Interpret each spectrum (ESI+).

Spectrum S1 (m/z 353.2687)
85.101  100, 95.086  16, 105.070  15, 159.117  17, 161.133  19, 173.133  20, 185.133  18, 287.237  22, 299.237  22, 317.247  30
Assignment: Ion C21H37O4+, likely [M+H]+ of C21H36O4; structure open. Confidence 0.87. RT 9.7 min.
Annotated peaks: m/z 85.101 C6H13+ | m/z 95.086 C7H11+ | m/z 105.070 C8H9+ | m/z 159.117 C12H15+ | m/z 161.133 C12H17+ | m/z 173.133 C13H17+ | m/z 185.133 C14H17+ | m/z 287.237 C20H31O+ (loss of CH6O3) | m/z 299.237 C21H31O+ (loss of 3 H2O) | m/z 317.247 C21H33O2+ (loss of 2 H2O)

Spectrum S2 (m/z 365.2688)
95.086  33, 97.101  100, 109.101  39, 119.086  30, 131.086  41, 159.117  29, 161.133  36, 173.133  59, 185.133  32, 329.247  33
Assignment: Ion C22H37O4+, likely [M+H]+ of C22H36O4; structure open. Confidence 0.86. RT 9.7 min.
Annotated peaks: m/z 95.086 C7H11+ | m/z 97.101 C7H13+ | m/z 109.101 C8H13+ | m/z 119.086 C9H11+ | m/z 131.086 C10H11+ | m/z 159.117 C12H15+ | m/z 161.133 C12H17+ | m/z 173.133 C13H17+ | m/z 185.133 C14H17+ | m/z 329.247 C22H33O2+ (loss of 2 H2O)

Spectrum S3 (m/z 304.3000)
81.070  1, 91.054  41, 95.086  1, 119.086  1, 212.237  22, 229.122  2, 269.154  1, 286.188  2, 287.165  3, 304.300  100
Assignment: Benzododecinium, CCCCCCCCCCCC[N+](C)(C)Cc1ccccc1 or a close isomer (C21H38N, [M]+). Likely class: Benzene and substituted derivatives. Confidence 0.92. RT 9.8 min.
Candidates for C21H38N [M]+, with the chance of each: 92% Benzododecinium, CCCCCCCCCCCC[N+](C)(C)Cc1ccccc1 | 8% something else
Annotated peaks: m/z 91.054 C7H7+ | m/z 212.237 C14H30N+ (loss of C7H8) | m/z 304.300 C21H38N+ precursor

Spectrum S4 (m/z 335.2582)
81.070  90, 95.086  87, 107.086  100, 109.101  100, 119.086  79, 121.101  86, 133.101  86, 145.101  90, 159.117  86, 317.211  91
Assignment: Composition C21H35O3+; not identified further. Confidence 1.00. RT 9.8 min.
Annotated peaks: m/z 81.070 C6H9+ | m/z 95.086 C7H11+ | m/z 107.086 C8H11+ | m/z 109.101 C8H13+ | m/z 119.086 C9H11+ | m/z 159.117 C12H15+

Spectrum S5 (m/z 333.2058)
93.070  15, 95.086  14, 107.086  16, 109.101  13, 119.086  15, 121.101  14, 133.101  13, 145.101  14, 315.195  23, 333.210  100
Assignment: No annotation. RT 9.8 min.

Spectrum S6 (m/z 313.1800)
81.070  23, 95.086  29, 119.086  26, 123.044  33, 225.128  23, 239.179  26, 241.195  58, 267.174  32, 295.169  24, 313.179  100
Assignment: Composition C20H25O3+; not identified further. Confidence 1.00. RT 9.8 min.
Annotated peaks: m/z 81.070 C6H9+ | m/z 95.086 C7H11+ | m/z 119.086 C9H11+ | m/z 123.044 C7H7O2+ | m/z 225.128 C16H17O+ (loss of C4H8O2) | m/z 239.179 C18H23+ (loss of C2H2O3) | m/z 241.195 C18H25+ (loss of C2O3) | m/z 267.174 C19H23O+ (loss of CH2O2) | m/z 295.169 C20H23O2+ (loss of H2O) | m/z 313.179 C20H25O3+ precursor

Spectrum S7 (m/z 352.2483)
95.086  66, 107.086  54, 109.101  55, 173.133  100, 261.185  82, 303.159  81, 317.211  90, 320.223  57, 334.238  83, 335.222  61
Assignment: Composition C20H34NO4+; not identified further. Confidence 1.00. RT 9.8 min.
Annotated peaks: m/z 95.086 C7H11+ | m/z 107.086 C8H11+ | m/z 109.101 C8H13+ | m/z 173.133 C13H17+ | m/z 261.185 C17H25O2+ (loss of C3H9NO2) | m/z 317.211 C20H29O3+ (loss of H2O + NH3) | m/z 320.223 C19H30NO3+ (loss of CH4O) | m/z 334.238 C20H32NO3+ (loss of H2O) | m/z 335.222 C20H31O4+ (loss of NH3)

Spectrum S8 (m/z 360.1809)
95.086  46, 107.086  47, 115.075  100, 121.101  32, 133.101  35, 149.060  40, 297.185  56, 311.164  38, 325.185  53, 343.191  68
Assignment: Composition C20H26NO5+; not identified further. Confidence 0.93. RT 9.8 min.
Annotated peaks: m/z 95.086 C7H11+ | m/z 107.086 C8H11+ | m/z 115.075 C6H11O2+ | m/z 149.060 C9H9O2+

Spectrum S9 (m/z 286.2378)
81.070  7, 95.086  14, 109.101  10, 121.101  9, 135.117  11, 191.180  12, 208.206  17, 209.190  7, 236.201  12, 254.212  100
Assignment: Composition C16H32NO3+; not identified further. Confidence 1.00. RT 9.9 min.
Annotated peaks: m/z 81.070 C6H9+ | m/z 95.086 C7H11+ | m/z 109.101 C8H13+ | m/z 135.117 C10H15+ | m/z 191.180 C14H23+ (loss of C2H9NO3) | m/z 208.206 C14H26N+ (loss of C2H6O3) | m/z 209.190 C14H25O+ (loss of C2H7NO2) | m/z 236.201 C15H26NO+ (loss of CH6O2) | m/z 254.212 C15H28NO2+ (loss of CH4O)

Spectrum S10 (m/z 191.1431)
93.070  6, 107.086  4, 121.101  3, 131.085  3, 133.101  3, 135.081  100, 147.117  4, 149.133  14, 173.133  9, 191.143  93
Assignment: Composition C13H19O+; not identified further. Confidence 1.00. RT 9.9 min.
Annotated peaks: m/z 93.070 C7H9+ (loss of C6H10O) | m/z 149.133 C11H17+ (loss of C2H2O) | m/z 173.133 C13H17+ (loss of H2O) | m/z 191.143 C13H19O+ precursor

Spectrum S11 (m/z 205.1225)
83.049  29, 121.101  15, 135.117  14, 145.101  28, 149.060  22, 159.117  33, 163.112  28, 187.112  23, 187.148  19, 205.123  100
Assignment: Composition C13H17O2+; not identified further. Confidence 0.99. RT 9.9 min.
Annotated peaks: m/z 83.049 C5H7O+ | m/z 135.117 C10H15+ (loss of C3H2O2) | m/z 149.060 C9H9O2+ (loss of C4H8) | m/z 159.117 C12H15+ (loss of CH2O2) | m/z 163.112 C11H15O+ (loss of C2H2O) | m/z 187.112 C13H15O+ (loss of H2O) | m/z 205.123 C13H17O2+ precursor

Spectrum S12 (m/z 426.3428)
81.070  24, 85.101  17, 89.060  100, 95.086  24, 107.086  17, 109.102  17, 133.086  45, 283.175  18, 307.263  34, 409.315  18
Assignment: Ion C21H48NO7+, likely [M+NH4]+ of C21H44O7; structure open. Likely class: Organooxygen compounds. Confidence 0.94. RT 9.9 min.
Candidates for C21H44O7 [M+NH4]+, with the chance of each: 49% CCCCCCCCCOCCOCCOCCOCCOCCOCCO | 51% something else
Annotated peaks: m/z 81.070 C6H9+ | m/z 85.101 C6H13+ | m/z 89.060 C4H9O2+ | m/z 95.086 C7H11+ | m/z 107.086 C8H11+ | m/z 109.102 C8H13+ | m/z 283.175 C12H27O7+ | m/z 307.263 C20H35O2+ | m/z 409.315 C21H45O7+ (loss of NH3)

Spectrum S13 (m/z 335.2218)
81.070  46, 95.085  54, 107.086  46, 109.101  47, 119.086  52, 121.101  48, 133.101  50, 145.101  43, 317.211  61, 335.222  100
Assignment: Composition C20H31O4+; not identified further. Confidence 1.00. RT 9.9 min.
Annotated peaks: m/z 81.070 C6H9+ | m/z 95.085 C7H11+ | m/z 107.086 C8H11+ | m/z 109.101 C8H13+ | m/z 119.086 C9H11+ | m/z 317.211 C20H29O3+ (loss of H2O) | m/z 335.222 C20H31O4+ precursor

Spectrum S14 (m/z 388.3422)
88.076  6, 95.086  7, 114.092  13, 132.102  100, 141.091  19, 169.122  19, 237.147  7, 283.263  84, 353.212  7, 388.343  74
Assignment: Ion C22H46NO4+, likely [M+H]+ of C22H45NO4; structure open. Likely class: Fatty Acyls. Confidence 0.95. RT 9.9 min.
Candidates for C22H45NO4 [M+H]+, with the chance of each: 43% 2-[bis(2-hydroxyethyl)amino]ethyl hexadecanoate, CCCCCCCCCCCCCCCC(=O)OCCN(CCO)CCO | 57% something else
Annotated peaks: m/z 88.076 C4H10NO+ | m/z 95.086 C7H11+ | m/z 114.092 C6H12NO+ | m/z 132.102 C6H14NO2+ | m/z 141.091 C8H13O2+ | m/z 169.122 C10H17O2+ | m/z 283.263 C18H35O2+ | m/z 388.343 C22H46NO4+ precursor

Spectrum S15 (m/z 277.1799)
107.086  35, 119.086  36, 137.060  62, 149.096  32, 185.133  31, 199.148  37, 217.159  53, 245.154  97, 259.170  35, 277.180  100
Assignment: Composition C17H25O3+; not identified further. Confidence 1.00. RT 9.9 min.
Annotated peaks: m/z 107.086 C8H11+ | m/z 119.086 C9H11+ | m/z 137.060 C8H9O2+ | m/z 149.096 C10H13O+ | m/z 185.133 C14H17+ (loss of C3H8O3) | m/z 199.148 C15H19+ (loss of C2H6O3) | m/z 217.159 C15H21O+ (loss of C2H4O2) | m/z 245.154 C16H21O2+ (loss of CH4O) | m/z 259.170 C17H23O2+ (loss of H2O) | m/z 277.180 C17H25O3+ precursor

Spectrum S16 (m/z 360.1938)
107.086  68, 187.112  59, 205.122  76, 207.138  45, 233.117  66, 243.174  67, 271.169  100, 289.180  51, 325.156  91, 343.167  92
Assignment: Composition C18H31ClNO4+; not identified further. Confidence 0.91. RT 9.9 min.
Annotated peaks: m/z 107.086 C8H11+ | m/z 187.112 C13H15O+ | m/z 207.138 C13H19O2+ | m/z 243.174 C17H23O+ | m/z 325.156 C18H26ClO3+ (loss of H2O + NH3) | m/z 343.167 C18H28ClO4+ (loss of NH3)

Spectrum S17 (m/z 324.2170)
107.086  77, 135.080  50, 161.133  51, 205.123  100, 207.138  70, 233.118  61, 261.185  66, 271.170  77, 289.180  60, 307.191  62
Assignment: Ion C18H30NO4+, likely [M+NH4]+ of C18H26O4; structure open. Confidence 0.98. RT 9.9 min.
Annotated peaks: m/z 107.086 C8H11+ | m/z 161.133 C12H17+ | m/z 205.123 C13H17O2+ | m/z 207.138 C13H19O2+ | m/z 261.185 C17H25O2+ (loss of CH5NO2) | m/z 271.170 C18H23O2+ (loss of 2 H2O + NH3) | m/z 289.180 C18H25O3+ (loss of H2O + NH3) | m/z 307.191 C18H27O4+ (loss of NH3)

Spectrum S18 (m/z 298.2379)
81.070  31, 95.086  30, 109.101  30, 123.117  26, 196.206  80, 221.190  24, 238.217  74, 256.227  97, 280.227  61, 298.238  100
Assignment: Composition C17H32NO3+; not identified further. Confidence 1.00. RT 10.0 min.
Annotated peaks: m/z 81.070 C6H9+ | m/z 95.086 C7H11+ | m/z 109.101 C8H13+ | m/z 123.117 C9H15+ | m/z 196.206 C13H26N+ | m/z 221.190 C15H25O+ (loss of C2H7NO2) | m/z 238.217 C15H28NO+ (loss of C2H4O2) | m/z 256.227 C15H30NO2+ (loss of C2H2O) | m/z 280.227 C17H30NO2+ (loss of H2O) | m/z 298.238 C17H32NO3+ precursor

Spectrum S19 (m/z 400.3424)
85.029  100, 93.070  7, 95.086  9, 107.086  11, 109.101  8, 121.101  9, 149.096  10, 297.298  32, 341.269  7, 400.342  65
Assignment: Lipid: CAR 16:0 (C23H45NO4, [M+H]+). RT 10.0 min.
Annotated peaks: m/z 85.029 C4H5O2+ | m/z 93.070 C7H9+ | m/z 95.086 C7H11+ | m/z 107.086 C8H11+ | m/z 109.101 C8H13+ | m/z 149.096 C10H13O+ | m/z 341.269 C20H37O4+ (loss of C3H9N) | m/z 400.342 C23H46NO4+ precursor

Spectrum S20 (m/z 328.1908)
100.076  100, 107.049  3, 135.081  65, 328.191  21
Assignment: Composition C20H26NO3+; not identified further. Likely class: Benzene and substituted derivatives. Confidence 1.00. RT 10.0 min.
Annotated peaks: m/z 100.076 C5H10NO+ | m/z 328.191 C20H26NO3+ precursor

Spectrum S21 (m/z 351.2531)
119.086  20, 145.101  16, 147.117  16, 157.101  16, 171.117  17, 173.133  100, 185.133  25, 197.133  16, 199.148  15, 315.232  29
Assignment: Ion C21H35O4+, likely [M+H]+ of C21H34O4; structure open. Confidence 0.77. RT 10.0 min.
Annotated peaks: m/z 119.086 C9H11+ | m/z 147.117 C11H15+ | m/z 157.101 C12H13+ | m/z 171.117 C13H15+ | m/z 173.133 C13H17+ | m/z 185.133 C14H17+ | m/z 315.232 C21H31O2+ (loss of 2 H2O)

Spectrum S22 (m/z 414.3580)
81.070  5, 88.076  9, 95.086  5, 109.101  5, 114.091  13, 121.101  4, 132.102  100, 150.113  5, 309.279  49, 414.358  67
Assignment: Composition C24H48NO4+; not identified further. Likely class: Fatty Acyls. Confidence 1.00. RT 10.0 min.
Annotated peaks: m/z 81.070 C6H9+ | m/z 88.076 C4H10NO+ | m/z 95.086 C7H11+ | m/z 109.101 C8H13+ | m/z 114.091 C6H12NO+ | m/z 132.102 C6H14NO2+ | m/z 150.113 C6H16NO3+ | m/z 309.279 C20H37O2+ | m/z 414.358 C24H48NO4+ precursor

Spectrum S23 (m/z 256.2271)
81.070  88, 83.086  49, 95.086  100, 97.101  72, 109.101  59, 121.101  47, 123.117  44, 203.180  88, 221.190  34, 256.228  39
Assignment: Composition C15H30NO2+; not identified further. Confidence 0.99. RT 10.0 min.
Annotated peaks: m/z 81.070 C6H9+ | m/z 83.086 C6H11+ | m/z 95.086 C7H11+ | m/z 97.101 C7H13+ | m/z 109.101 C8H13+ | m/z 123.117 C9H15+ | m/z 203.180 C15H23+ (loss of 2 H2O + NH3) | m/z 221.190 C15H25O+ (loss of H2O + NH3) | m/z 256.228 C15H30NO2+ precursor

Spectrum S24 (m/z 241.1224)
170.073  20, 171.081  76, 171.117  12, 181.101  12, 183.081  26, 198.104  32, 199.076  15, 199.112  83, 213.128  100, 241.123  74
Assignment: Composition C16H17O2+; not identified further. Confidence 1.00. RT 10.1 min.
Annotated peaks: m/z 170.073 C12H10O+• | m/z 171.081 C12H11O+ (loss of C4H6O) | m/z 171.117 C13H15+ (loss of C3H2O2) | m/z 181.101 C14H13+ (loss of C2H4O2) | m/z 183.081 C13H11O+ (loss of C3H6O) | m/z 198.104 C14H14O+• | m/z 199.076 C13H11O2+ (loss of C3H6) | m/z 199.112 C14H15O+ (loss of C2H2O) | m/z 213.128 C15H17O+ (loss of CO) | m/z 241.123 C16H17O2+ precursor

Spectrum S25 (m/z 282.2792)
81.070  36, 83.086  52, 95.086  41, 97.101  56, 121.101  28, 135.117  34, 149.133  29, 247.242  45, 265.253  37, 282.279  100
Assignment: Composition C18H36NO+; not identified further. Likely class: Fatty Acyls. Confidence 1.00. RT 10.1 min.
Annotated peaks: m/z 81.070 C6H9+ | m/z 83.086 C6H11+ | m/z 95.086 C7H11+ | m/z 97.101 C7H13+ | m/z 135.117 C10H15+ | m/z 149.133 C11H17+ | m/z 247.242 C18H31+ (loss of H2O + NH3) | m/z 265.253 C18H33O+ (loss of NH3) | m/z 282.279 C18H36NO+ precursor

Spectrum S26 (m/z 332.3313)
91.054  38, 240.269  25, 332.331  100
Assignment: Benzyl-dimethyl-tetradecylammonium, CCCCCCCCCCCCCC[N+](C)(C)Cc1ccccc1 or a close isomer (C23H42N, [M]+). Likely class: Benzene and substituted derivatives. Confidence 0.99. RT 10.1 min.
Candidates for C23H42N [M]+, with the chance of each: 99% Benzyl-dimethyl-tetradecylammonium, CCCCCCCCCCCCCC[N+](C)(C)Cc1ccccc1 | 1% something else
Annotated peaks: m/z 91.054 C7H7+ | m/z 240.269 C16H34N+ (loss of C7H8) | m/z 332.331 C23H42N+ precursor

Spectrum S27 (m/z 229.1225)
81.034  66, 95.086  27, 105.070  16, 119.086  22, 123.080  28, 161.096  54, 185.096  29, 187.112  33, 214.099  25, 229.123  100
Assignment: Composition C15H17O2+; not identified further. Confidence 1.00. RT 10.1 min.
Annotated peaks: m/z 81.034 C5H5O+ | m/z 95.086 C7H11+ | m/z 105.070 C8H9+ | m/z 119.086 C9H11+ | m/z 123.080 C8H11O+ | m/z 161.096 C11H13O+ (loss of C4H4O) | m/z 185.096 C13H13O+ (loss of C2H4O) | m/z 187.112 C13H15O+ (loss of C2H2O) | m/z 214.099 C14H14O2+• | m/z 229.123 C15H17O2+ precursor

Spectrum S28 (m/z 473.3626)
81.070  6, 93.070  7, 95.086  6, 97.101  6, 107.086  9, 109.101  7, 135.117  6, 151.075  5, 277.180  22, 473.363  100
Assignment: Composition C30H49O4+; not identified further. Confidence 1.00. RT 10.1 min.
Annotated peaks: m/z 81.070 C6H9+ | m/z 93.070 C7H9+ | m/z 95.086 C7H11+ | m/z 97.101 C7H13+ | m/z 107.086 C8H11+ | m/z 109.101 C8H13+ | m/z 135.117 C10H15+ | m/z 151.075 C9H11O2+ | m/z 277.180 C17H25O3+ | m/z 473.363 C30H49O4+ precursor

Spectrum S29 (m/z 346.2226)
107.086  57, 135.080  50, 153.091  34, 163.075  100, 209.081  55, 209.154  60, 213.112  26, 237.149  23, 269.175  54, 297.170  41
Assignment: Ion C17H32NO6+, likely [M+NH4]+ of C17H28O6; structure open. Confidence 0.99. RT 10.1 min.
Annotated peaks: m/z 107.086 C8H11+ | m/z 153.091 C9H13O2+ | m/z 163.075 C10H11O2+ | m/z 209.154 C13H21O2+ | m/z 213.112 C11H17O4+ | m/z 237.149 C14H21O3+ | m/z 269.175 C15H25O4+ (loss of C2H7NO2) | m/z 297.170 C16H25O5+ (loss of CH7NO)

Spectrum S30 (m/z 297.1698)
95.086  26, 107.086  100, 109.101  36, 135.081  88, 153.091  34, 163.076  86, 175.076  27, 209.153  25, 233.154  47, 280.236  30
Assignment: Composition C16H25O5+; not identified further. Confidence 0.99. RT 10.2 min.
Annotated peaks: m/z 95.086 C7H11+ | m/z 107.086 C8H11+ | m/z 109.101 C8H13+ | m/z 153.091 C9H13O2+ | m/z 163.076 C10H11O2+ | m/z 209.153 C13H21O2+ (loss of C3H4O3) | m/z 233.154 C15H21O2+ (loss of CH2O2 + H2O)

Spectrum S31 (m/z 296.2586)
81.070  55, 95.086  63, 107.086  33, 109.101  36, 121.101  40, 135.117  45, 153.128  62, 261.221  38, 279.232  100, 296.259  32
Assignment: Composition C18H34NO2+; not identified further. Confidence 1.00. RT 10.2 min.
Annotated peaks: m/z 81.070 C6H9+ | m/z 95.086 C7H11+ | m/z 107.086 C8H11+ | m/z 109.101 C8H13+ | m/z 135.117 C10H15+ | m/z 153.128 C10H17O+ | m/z 261.221 C18H29O+ (loss of H2O + NH3) | m/z 279.232 C18H31O2+ (loss of NH3) | m/z 296.259 C18H34NO2+ precursor

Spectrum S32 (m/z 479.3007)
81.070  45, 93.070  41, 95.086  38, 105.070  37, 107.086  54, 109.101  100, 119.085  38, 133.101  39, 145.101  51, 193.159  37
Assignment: Composition C27H43O7+; not identified further. Confidence 1.00. RT 10.2 min.
Annotated peaks: m/z 81.070 C6H9+ | m/z 93.070 C7H9+ | m/z 95.086 C7H11+ | m/z 105.070 C8H9+ | m/z 107.086 C8H11+ | m/z 109.101 C8H13+ | m/z 119.085 C9H11+ | m/z 193.159 C13H21O+

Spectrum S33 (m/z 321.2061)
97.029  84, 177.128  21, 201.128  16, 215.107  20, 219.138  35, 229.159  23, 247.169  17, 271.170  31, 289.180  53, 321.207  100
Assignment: Composition C19H29O4+; not identified further. Confidence 1.00. RT 10.2 min.
Annotated peaks: m/z 97.029 C5H5O2+ | m/z 177.128 C12H17O+ | m/z 201.128 C14H17O+ | m/z 219.138 C14H19O2+ | m/z 229.159 C16H21O+ (loss of C3H8O3) | m/z 247.169 C16H23O2+ (loss of C3H6O2) | m/z 271.170 C18H23O2+ (loss of CH6O2) | m/z 289.180 C18H25O3+ (loss of CH4O) | m/z 321.207 C19H29O4+ precursor

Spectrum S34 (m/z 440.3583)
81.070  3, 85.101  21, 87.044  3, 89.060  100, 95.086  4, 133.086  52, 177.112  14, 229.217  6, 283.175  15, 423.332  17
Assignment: Ion C22H50NO7+, likely [M+NH4]+ of C22H46O7; structure open. Likely class: Organooxygen compounds. Confidence 1.00. RT 10.2 min.
Candidates for C22H46O7 [M+NH4]+, with the chance of each: 44% CCCCCCCCCCOCCOCCOCCOCCOCCOCCO | 5% CC(C)CCCCCCCOCCOCCOCCOCCOCCOCCO | 51% something else
Annotated peaks: m/z 85.101 C6H13+ | m/z 89.060 C4H9O2+ | m/z 95.086 C7H11+ | m/z 177.112 C8H17O4+ | m/z 229.217 C14H29O2+ | m/z 283.175 C12H27O7+ | m/z 423.332 C22H47O7+ (loss of NH3)

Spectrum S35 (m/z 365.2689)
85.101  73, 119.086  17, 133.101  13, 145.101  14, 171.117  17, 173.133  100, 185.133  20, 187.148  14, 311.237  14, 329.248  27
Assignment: Composition C22H37O4+; not identified further. Confidence 1.00. RT 10.2 min.
Annotated peaks: m/z 85.101 C6H13+ | m/z 119.086 C9H11+ | m/z 171.117 C13H15+ | m/z 173.133 C13H17+ | m/z 185.133 C14H17+ | m/z 187.148 C14H19+ | m/z 311.237 C22H31O+ (loss of 3 H2O) | m/z 329.248 C22H33O2+ (loss of 2 H2O)

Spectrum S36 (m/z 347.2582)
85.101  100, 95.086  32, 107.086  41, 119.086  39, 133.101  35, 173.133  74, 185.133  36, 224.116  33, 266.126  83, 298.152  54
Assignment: Composition C22H35O3+; not identified further. Confidence 0.99. RT 10.2 min.
Annotated peaks: m/z 85.101 C6H13+ | m/z 95.086 C7H11+ | m/z 107.086 C8H11+ | m/z 119.086 C9H11+ | m/z 173.133 C13H17+ | m/z 185.133 C14H17+

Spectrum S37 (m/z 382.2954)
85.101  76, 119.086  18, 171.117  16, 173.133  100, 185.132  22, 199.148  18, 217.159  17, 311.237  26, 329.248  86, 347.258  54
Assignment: Ion C22H40NO4+, likely [M+NH4]+ of C22H36O4; structure open. Confidence 0.98. RT 10.2 min.
Annotated peaks: m/z 85.101 C6H13+ | m/z 119.086 C9H11+ | m/z 171.117 C13H15+ | m/z 173.133 C13H17+ | m/z 185.132 C14H17+ | m/z 199.148 C15H19+ | m/z 311.237 C22H31O+ (loss of H9NO3) | m/z 329.248 C22H33O2+ (loss of 2 H2O + NH3) | m/z 347.258 C22H35O3+ (loss of H2O + NH3)

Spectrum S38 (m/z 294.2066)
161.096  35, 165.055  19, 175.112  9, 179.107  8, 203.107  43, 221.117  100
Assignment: Composition C17H28NO3+; not identified further. Likely class: Benzene and substituted derivatives. Confidence 1.00. RT 10.2 min.
Annotated peaks: m/z 161.096 C11H13O+ | m/z 165.055 C9H9O3+ | m/z 175.112 C12H15O+ | m/z 179.107 C11H15O2+ | m/z 221.117 C13H17O3+ (loss of C4H11N)

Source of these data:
Source given for the study: Ocean Environmental Samples
Mass spectrometer: Q Exactive
Method: Q Exactive
Dataset: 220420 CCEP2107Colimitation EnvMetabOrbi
